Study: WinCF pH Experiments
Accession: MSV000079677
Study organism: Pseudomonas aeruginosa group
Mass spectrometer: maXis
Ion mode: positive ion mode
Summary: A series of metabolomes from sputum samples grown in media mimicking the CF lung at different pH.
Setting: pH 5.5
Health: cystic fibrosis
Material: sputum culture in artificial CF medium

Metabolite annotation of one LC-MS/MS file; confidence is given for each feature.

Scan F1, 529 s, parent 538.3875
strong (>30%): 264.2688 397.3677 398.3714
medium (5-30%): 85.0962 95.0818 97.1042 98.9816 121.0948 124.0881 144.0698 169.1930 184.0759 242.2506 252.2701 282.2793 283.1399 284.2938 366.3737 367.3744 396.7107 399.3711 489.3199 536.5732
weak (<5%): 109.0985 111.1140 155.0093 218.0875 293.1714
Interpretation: The ion is C27H57NO7P+. Confidence 0.91.
Annotated peaks: 155.0093 C3H8O5P+; 264.2688 C18H34N+; 282.2793 C18H36NO+; 284.2938 C18H38NO+; 366.3737 C24H48NO+; 397.3677 C25H49O3+

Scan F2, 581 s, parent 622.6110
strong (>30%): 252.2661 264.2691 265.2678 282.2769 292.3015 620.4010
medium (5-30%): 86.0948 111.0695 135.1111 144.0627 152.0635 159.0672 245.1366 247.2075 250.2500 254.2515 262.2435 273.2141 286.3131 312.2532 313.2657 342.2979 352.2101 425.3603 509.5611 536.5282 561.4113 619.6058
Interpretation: Cer 40:1;O2, C40H79NO3, [M+H]+; ceramide by its class-specific fragments.
Annotated peaks: 264.2691 C18H34N+; 292.3015 C20H38N+; 312.2532 C18H34NO3+; 342.2979 C20H40NO3+; 536.5282 C39H68+•

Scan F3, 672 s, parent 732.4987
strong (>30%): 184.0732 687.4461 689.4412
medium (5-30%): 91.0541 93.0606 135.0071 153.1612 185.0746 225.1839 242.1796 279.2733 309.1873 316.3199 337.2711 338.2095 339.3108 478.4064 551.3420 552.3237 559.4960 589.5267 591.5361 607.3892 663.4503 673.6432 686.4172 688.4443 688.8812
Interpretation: Lipid: PC O-34:8 (C42H70NO7P, [M+H]+).
Annotated peaks: 91.0541 C7H7+; 225.1839 C14H25O2+; 316.3199 C19H42NO2+; 337.2711 C21H37O3+; 478.4064 C33H52NO+; 552.3237 C30H49O7P+•; 688.4443 C40H65O7P+•; 689.4412 C39H64NO7P+•

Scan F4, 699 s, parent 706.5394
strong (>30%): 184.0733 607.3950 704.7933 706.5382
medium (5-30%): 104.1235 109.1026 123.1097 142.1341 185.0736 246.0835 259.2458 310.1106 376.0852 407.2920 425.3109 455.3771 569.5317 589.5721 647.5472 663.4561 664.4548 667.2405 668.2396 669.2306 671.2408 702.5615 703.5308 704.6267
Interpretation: Level 3: PC 30:0 | C38H76NO8P | [M+H]+. Only the total of carbons and double bonds is known.
Annotated peaks: 407.2920 C21H44O5P+; 706.5382 C38H77NO8P+ (precursor)

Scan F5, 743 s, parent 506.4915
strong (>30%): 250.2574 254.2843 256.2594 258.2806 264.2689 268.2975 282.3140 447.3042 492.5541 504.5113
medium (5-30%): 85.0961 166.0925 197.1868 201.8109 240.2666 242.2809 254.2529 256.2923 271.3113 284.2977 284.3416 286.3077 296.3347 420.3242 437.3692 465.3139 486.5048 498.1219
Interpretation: Head-group and chain ions give ceramide: Cer 18:1;O2/15:0, C33H65NO3, [M+H-H2O]+.
Annotated peaks: 254.2843 C17H36N+; 258.2806 C16H36NO+; 264.2689 C18H34N+; 282.3140 C19H40N+
